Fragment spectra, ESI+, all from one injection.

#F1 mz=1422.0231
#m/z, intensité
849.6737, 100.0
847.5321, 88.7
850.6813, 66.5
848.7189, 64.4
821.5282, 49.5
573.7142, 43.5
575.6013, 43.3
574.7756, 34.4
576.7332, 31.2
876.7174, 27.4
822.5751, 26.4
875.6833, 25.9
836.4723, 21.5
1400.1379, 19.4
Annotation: No confident match or formula. Retention 67.7 min.

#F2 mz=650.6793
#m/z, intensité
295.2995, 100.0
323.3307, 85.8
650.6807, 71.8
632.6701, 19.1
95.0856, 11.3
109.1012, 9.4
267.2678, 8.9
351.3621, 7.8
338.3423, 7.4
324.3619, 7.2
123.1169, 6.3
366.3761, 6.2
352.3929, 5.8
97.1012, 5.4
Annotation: Ion formula probably C43H88NO2+. Confidence 0.68. Retention 67.7 min.
Annotated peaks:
  m/z 650.6807 precursor
  m/z 632.6701 C43H86NO+ (H2O lost)
  m/z 352.3929 C24H50N+
  m/z 351.3621 C24H47O+
  m/z 338.3423 C22H44NO+
  m/z 324.3619 C22H46N+
  m/z 323.3307 C22H43O+
  m/z 295.2995 C20H39O+
  m/z 267.2678 C18H35O+
  m/z 123.1169 C9H15+
  m/z 109.1012 C8H13+
  m/z 97.1012 C7H13+
  m/z 95.0856 C7H11+

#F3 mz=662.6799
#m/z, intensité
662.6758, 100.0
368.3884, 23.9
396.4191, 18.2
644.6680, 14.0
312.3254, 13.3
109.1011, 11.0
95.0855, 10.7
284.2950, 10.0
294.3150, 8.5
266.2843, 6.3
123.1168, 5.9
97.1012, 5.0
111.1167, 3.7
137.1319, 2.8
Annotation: The ion is C44H88NO2+. Class: Sphingolipids. Confidence 0.91. Retention 67.9 min.
Annotated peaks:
  m/z 662.6758 precursor
  m/z 644.6680 C44H86NO+ (H2O lost)
  m/z 396.4191 C26H54NO+
  m/z 368.3884 C24H50NO+
  m/z 312.3254 C20H42NO+
  m/z 294.3150 C20H40N+
  m/z 284.2950 C18H38NO+
  m/z 266.2843 C18H36N+
  m/z 137.1319 C10H17+
  m/z 123.1168 C9H15+
  m/z 111.1167 C8H15+
  m/z 109.1011 C8H13+
  m/z 97.1012 C7H13+
  m/z 95.0855 C7H11+

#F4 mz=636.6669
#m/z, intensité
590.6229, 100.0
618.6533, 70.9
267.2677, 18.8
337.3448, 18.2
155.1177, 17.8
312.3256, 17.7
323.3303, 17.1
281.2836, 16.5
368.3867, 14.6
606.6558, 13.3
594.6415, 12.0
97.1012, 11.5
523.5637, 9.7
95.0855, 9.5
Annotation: Formula only (level 4): C42H85NO2, [M+H]+. Retention 68.0 min.
Annotated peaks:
  m/z 618.6533 C42H84NO+ (H2O lost)
  m/z 606.6558 C41H84NO+ (CH2O lost)
  m/z 590.6229 C40H80NO+ (C2H6O lost)
  m/z 368.3867 C24H50NO+
  m/z 337.3448 C23H45O+
  m/z 323.3303 C22H43O+
  m/z 312.3256 C20H42NO+
  m/z 281.2836 C19H37O+
  m/z 267.2677 C18H35O+
  m/z 97.1012 C7H13+
  m/z 95.0855 C7H11+

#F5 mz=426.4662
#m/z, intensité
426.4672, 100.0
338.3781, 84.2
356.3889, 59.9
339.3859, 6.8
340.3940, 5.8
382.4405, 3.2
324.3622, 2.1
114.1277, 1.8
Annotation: The ion is C28H60NO+. Class: Organonitrogen compounds. Confidence 0.98. Retention 68.5 min.
Annotated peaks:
  m/z 426.4672 precursor
  m/z 356.3889 C23H50NO+ (C5H10 lost)
  m/z 340.3940 C23H50N+ (C5H10O lost)
  m/z 338.3781 C23H48N+ (C5H12O lost)

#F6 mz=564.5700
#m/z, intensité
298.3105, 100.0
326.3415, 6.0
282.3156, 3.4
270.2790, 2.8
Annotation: The ion is C37H74NO2+. Confidence 0.98. Retention 68.8 min.
Annotated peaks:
  m/z 326.3415 C21H44NO+
  m/z 298.3105 C19H40NO+

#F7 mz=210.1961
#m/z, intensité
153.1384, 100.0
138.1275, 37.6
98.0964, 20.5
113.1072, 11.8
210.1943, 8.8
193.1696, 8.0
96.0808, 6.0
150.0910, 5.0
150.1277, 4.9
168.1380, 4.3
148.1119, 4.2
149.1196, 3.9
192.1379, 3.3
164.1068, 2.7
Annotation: Likely formula C12H23N3 ([M+H]+, ion C12H24N3+). Confidence 0.85. Retention 68.9 min.
Annotated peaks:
  m/z 210.1943 precursor
  m/z 193.1696 C12H21N2+ (NH3 lost)
  m/z 153.1384 C9H17N2+ (C3H7N lost)
  m/z 150.1277 C10H16N+ (C2H8N2 lost)
  m/z 138.1275 C9H16N+ (C3H8N2 lost)
  m/z 113.1072 C6H13N2+ (C6H11N lost)
  m/z 98.0964 C6H12N+
  m/z 96.0808 C6H10N+

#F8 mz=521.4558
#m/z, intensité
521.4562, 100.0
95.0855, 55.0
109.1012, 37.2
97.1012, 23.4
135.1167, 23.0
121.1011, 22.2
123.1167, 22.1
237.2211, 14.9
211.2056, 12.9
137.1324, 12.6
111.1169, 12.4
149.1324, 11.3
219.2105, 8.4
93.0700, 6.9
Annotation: Likely formula C33H62O5 ([M+H-H2O]+, ion C33H61O4+). Class: Glycerolipids. Confidence 0.95. Retention 68.9 min.
Annotated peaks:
  m/z 521.4562 precursor
  m/z 237.2211 C16H29O+
  m/z 219.2105 C16H27+
  m/z 211.2056 C14H27O+
  m/z 149.1324 C11H17+
  m/z 137.1324 C10H17+
  m/z 135.1167 C10H15+
  m/z 123.1167 C9H15+
  m/z 121.1011 C9H13+
  m/z 111.1169 C8H15+
  m/z 109.1012 C8H13+
  m/z 97.1012 C7H13+
  m/z 95.0855 C7H11+
  m/z 93.0700 C7H9+

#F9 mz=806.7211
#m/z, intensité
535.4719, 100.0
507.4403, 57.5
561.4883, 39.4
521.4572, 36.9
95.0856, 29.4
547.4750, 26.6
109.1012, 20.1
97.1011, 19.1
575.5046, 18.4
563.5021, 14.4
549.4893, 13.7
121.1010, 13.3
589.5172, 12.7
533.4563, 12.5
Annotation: Lipid: TG 47:2 (C50H92O6, [M+NH4]+). Only the total of carbons and double bonds is known. Retention 69.4 min.
Annotated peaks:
  m/z 589.5172 C38H69O4+
  m/z 575.5046 C37H67O4+
  m/z 563.5021 C36H67O4+
  m/z 561.4883 C36H65O4+
  m/z 549.4893 C35H65O4+
  m/z 547.4750 C35H63O4+
  m/z 535.4719 C34H63O4+
  m/z 533.4563 C34H61O4+
  m/z 521.4572 C33H61O4+
  m/z 507.4403 C32H59O4+
  m/z 121.1010 C9H13+
  m/z 109.1012 C8H13+
  m/z 97.1011 C7H13+
  m/z 95.0856 C7H11+

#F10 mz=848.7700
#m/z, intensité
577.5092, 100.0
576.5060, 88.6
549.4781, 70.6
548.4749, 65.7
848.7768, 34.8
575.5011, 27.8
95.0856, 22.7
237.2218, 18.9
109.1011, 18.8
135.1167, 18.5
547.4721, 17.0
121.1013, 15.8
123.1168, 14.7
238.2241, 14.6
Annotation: The ion is C53H102NO6+. Class: Glycerolipids. Confidence 0.98. Retention 69.9 min.
Annotated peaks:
  m/z 848.7768 precursor
  m/z 577.5092 C36H67NO4+•
  m/z 575.5011 C37H67O4+
  m/z 549.4781 C34H63NO4+•
  m/z 547.4721 C35H63O4+
  m/z 237.2218 C16H29O+
  m/z 135.1167 C10H15+
  m/z 123.1168 C9H15+
  m/z 121.1013 C9H13+
  m/z 109.1011 C8H13+
  m/z 95.0856 C7H11+

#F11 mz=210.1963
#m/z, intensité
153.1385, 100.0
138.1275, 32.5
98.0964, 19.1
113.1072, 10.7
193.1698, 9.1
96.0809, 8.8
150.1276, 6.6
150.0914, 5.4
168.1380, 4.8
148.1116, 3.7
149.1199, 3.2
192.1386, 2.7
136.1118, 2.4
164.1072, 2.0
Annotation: Likely formula C12H23N3 ([M+H]+, ion C12H24N3+). Confidence 0.85. Retention 69.9 min.
Annotated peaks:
  m/z 193.1698 C12H21N2+ (NH3 lost)
  m/z 153.1385 C9H17N2+ (C3H7N lost)
  m/z 150.1276 C10H16N+ (C2H8N2 lost)
  m/z 138.1275 C9H16N+ (C3H8N2 lost)
  m/z 113.1072 C6H13N2+ (C6H11N lost)
  m/z 98.0964 C6H12N+
  m/z 96.0809 C6H10N+

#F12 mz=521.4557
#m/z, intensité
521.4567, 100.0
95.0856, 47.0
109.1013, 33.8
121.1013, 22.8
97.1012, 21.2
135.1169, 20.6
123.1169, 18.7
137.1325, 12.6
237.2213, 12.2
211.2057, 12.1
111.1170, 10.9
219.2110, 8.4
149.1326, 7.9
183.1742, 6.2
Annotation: The ion is C33H61O4+. Class: Glycerolipids. Confidence 1.00. Retention 70.0 min.
Annotated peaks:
  m/z 521.4567 precursor
  m/z 237.2213 C16H29O+
  m/z 219.2110 C16H27+
  m/z 211.2057 C14H27O+
  m/z 183.1742 C12H23O+
  m/z 149.1326 C11H17+
  m/z 137.1325 C10H17+
  m/z 135.1169 C10H15+
  m/z 123.1169 C9H15+
  m/z 121.1013 C9H13+
  m/z 111.1170 C8H15+
  m/z 109.1013 C8H13+
  m/z 97.1012 C7H13+
  m/z 95.0856 C7H11+

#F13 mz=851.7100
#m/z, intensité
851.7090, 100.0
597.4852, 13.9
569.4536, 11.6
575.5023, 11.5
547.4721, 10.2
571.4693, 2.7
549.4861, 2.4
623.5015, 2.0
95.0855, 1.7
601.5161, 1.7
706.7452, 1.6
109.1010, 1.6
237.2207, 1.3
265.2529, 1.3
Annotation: Likely formula C53H96O6 ([M+Na]+, ion C53H96NaO6+). Class: Glycerolipids. Confidence 0.96. Retention 70.0 min.
Annotated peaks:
  m/z 851.7090 precursor
  m/z 623.5015 C39H68NaO4+
  m/z 265.2529 C18H33O+
  m/z 237.2207 C16H29O+
  m/z 109.1010 C8H13+
  m/z 95.0855 C7H11+

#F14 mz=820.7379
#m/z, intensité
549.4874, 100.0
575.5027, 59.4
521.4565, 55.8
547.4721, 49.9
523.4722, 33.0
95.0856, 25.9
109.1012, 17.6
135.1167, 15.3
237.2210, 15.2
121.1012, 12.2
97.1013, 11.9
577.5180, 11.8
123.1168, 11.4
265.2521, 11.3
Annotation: Lipid: TG 48:2 (C51H94O6, [M+NH4]+). Retention 70.1 min.
Annotated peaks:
  m/z 577.5180 C37H69O4+
  m/z 575.5027 C37H67O4+
  m/z 549.4874 C35H65O4+
  m/z 547.4721 C35H63O4+
  m/z 523.4722 C33H63O4+
  m/z 521.4565 C33H61O4+
  m/z 265.2521 C18H33O+
  m/z 237.2210 C16H29O+
  m/z 135.1167 C10H15+
  m/z 123.1168 C9H15+
  m/z 121.1012 C9H13+
  m/z 109.1012 C8H13+
  m/z 97.1013 C7H13+
  m/z 95.0856 C7H11+

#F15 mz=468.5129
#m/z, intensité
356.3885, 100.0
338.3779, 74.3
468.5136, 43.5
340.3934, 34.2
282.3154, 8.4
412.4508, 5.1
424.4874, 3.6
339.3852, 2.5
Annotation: The ion is C31H66NO+. Confidence 0.97. Retention 70.2 min.
Annotated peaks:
  m/z 468.5136 precursor
  m/z 412.4508 C27H58NO+ (C4H8 lost)
  m/z 356.3885 C23H50NO+
  m/z 340.3934 C23H50N+
  m/z 338.3779 C23H48N+
  m/z 282.3154 C19H40N+

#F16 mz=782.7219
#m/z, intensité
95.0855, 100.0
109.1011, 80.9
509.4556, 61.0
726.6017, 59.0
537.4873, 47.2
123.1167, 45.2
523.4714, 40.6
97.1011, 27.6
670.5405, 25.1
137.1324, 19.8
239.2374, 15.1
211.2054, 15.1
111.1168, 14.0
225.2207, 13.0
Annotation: Lipid: TG 45:0 (C48H92O6, [M+NH4]+). Sum composition; the individual chains are not resolved. Retention 70.3 min.
Annotated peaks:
  m/z 537.4873 C34H65O4+
  m/z 523.4714 C33H63O4+
  m/z 509.4556 C32H61O4+
  m/z 239.2374 C16H31O+
  m/z 225.2207 C15H29O+
  m/z 211.2054 C14H27O+
  m/z 137.1324 C10H17+
  m/z 123.1167 C9H15+
  m/z 111.1168 C8H15+
  m/z 109.1011 C8H13+
  m/z 97.1011 C7H13+
  m/z 95.0855 C7H11+

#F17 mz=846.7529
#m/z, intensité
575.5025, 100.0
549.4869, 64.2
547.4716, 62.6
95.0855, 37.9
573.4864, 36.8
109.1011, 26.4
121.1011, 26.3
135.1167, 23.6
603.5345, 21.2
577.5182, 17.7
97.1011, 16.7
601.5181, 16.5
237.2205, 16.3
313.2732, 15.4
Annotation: Lipid: TG 50:3 (C53H96O6, [M+NH4]+). Only the total of carbons and double bonds is known. Retention 70.3 min.
Annotated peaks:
  m/z 603.5345 C39H71O4+
  m/z 601.5181 C39H69O4+
  m/z 577.5182 C37H69O4+
  m/z 575.5025 C37H67O4+
  m/z 573.4864 C37H65O4+
  m/z 549.4869 C35H65O4+
  m/z 547.4716 C35H63O4+
  m/z 313.2732 C19H37O3+
  m/z 237.2205 C16H29O+
  m/z 135.1167 C10H15+
  m/z 121.1011 C9H13+
  m/z 109.1011 C8H13+
  m/z 97.1011 C7H13+
  m/z 95.0855 C7H11+

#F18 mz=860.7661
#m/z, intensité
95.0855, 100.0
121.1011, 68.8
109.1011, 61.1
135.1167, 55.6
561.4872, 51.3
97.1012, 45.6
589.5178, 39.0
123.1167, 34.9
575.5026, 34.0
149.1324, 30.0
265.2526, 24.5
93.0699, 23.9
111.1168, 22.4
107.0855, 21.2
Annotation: triacylglycerol; TG 51:3; C54H98O6; [M+NH4]+. Retention 70.4 min.
Annotated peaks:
  m/z 589.5178 C38H69O4+
  m/z 575.5026 C37H67O4+
  m/z 561.4872 C36H65O4+
  m/z 265.2526 C18H33O+
  m/z 149.1324 C11H17+
  m/z 135.1167 C10H15+
  m/z 123.1167 C9H15+
  m/z 121.1011 C9H13+
  m/z 111.1168 C8H15+
  m/z 109.1011 C8H13+
  m/z 107.0855 C8H11+
  m/z 97.1012 C7H13+
  m/z 95.0855 C7H11+
  m/z 93.0699 C7H9+

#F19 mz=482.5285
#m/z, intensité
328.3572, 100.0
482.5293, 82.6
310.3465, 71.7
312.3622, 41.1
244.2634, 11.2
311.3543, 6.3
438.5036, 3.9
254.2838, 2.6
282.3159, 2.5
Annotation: The ion is C32H68NO+. Class: Organonitrogen compounds. Confidence 0.98. Retention 70.4 min.
Annotated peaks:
  m/z 482.5293 precursor
  m/z 328.3572 C21H46NO+
  m/z 312.3622 C21H46N+
  m/z 310.3465 C21H44N+
  m/z 244.2634 C15H34NO+

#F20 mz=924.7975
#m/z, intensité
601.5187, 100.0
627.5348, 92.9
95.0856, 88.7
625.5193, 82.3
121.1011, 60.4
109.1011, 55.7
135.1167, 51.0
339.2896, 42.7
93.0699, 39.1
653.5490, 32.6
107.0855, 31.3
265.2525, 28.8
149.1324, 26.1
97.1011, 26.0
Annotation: Level 3: TG 56:6 | C59H102O6 | [M+NH4]+. Only the total of carbons and double bonds is known. Retention 70.6 min.
Annotated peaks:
  m/z 653.5490 C43H73O4+
  m/z 627.5348 C41H71O4+
  m/z 625.5193 C41H69O4+
  m/z 601.5187 C39H69O4+
  m/z 339.2896 C21H39O3+
  m/z 265.2525 C18H33O+
  m/z 149.1324 C11H17+
  m/z 135.1167 C10H15+
  m/z 121.1011 C9H13+
  m/z 109.1011 C8H13+
  m/z 107.0855 C8H11+
  m/z 97.1011 C7H13+
  m/z 95.0856 C7H11+
  m/z 93.0699 C7H9+

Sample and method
Organism or sample type: Homo sapiens
MS platform: LTQ Orbitrap Velos
Sample metadata: material: primary human airway epithelial cells; time: 0 h; method: lipidomics LC-MS/MS positive mode, HSS T3 column, LTQ Orbitrap Velos; treatment: mock infection
Dataset: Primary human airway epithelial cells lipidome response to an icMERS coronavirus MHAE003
